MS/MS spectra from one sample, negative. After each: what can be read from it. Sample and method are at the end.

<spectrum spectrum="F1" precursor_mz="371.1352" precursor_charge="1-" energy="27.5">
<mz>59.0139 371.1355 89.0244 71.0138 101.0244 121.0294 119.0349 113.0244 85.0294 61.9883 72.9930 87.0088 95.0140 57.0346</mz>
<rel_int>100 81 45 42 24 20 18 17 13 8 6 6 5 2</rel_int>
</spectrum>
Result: C17H23O9-; most likely C17H24O9 as [M-H]-. No structure assigned.
Annotated peaks: 59.0139: C2H3O2- | 71.0138: C3H3O2- | 72.9930: C2HO3- | 85.0294: C4H5O2- | 87.0088: C3H3O3- | 89.0244: C3H5O3- | 95.0140: C5H3O2- | 101.0244: C4H5O3- | 113.0244: C5H5O3- | 119.0349: C4H7O4- | 121.0294: C7H5O2- | 371.1355: precursor

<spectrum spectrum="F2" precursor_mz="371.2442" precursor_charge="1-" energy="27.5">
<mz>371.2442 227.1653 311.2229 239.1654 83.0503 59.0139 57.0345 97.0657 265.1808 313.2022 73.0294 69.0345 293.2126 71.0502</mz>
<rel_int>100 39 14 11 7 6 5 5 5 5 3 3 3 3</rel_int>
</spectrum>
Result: Ion formula C20H35O6-; adduct and structure open.
Annotated peaks: 57.0345: C3H5O- | 59.0139: C2H3O2- | 69.0345: C4H5O- | 71.0502: C4H7O- | 73.0294: C3H5O2- | 83.0503: C5H7O- | 97.0657: C6H9O- | 227.1653: C13H23O3- loss of C7H12O3 | 239.1654: C14H23O3- loss of C6H12O3 | 265.1808: C16H25O3- loss of C4H10O3 | 293.2126: C18H29O3- loss of C2H6O3 | 311.2229: C18H31O4- loss of C2H4O2 | 313.2022: C17H29O5- loss of C3H6O | 371.2442: precursor

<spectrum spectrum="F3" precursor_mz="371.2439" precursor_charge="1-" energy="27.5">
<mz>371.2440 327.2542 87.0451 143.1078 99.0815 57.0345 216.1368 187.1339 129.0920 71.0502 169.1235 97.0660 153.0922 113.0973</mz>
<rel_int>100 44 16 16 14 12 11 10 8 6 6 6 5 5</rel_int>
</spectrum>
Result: C20H35O6-; most likely C20H36O6 as [M-H]-. No structure assigned.
Annotated peaks: 57.0345: C3H5O- | 71.0502: C4H7O- | 87.0451: C4H7O2- | 97.0660: C6H9O- | 99.0815: C6H11O- | 113.0973: C7H13O- | 129.0920: C7H13O2- | 143.1078: C8H15O2- | 153.0922: C9H13O2- | 169.1235: C10H17O2- | 187.1339: C10H19O3- loss of C10H16O3 | 327.2542: C19H35O4- loss of CO2 | 371.2440: precursor

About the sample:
Source given for the study: Triticum aestivum
Acquired on: Q Exactive
Data set: Reference metabolome of Triticum aestivum, several tissues, redundant spectra removed
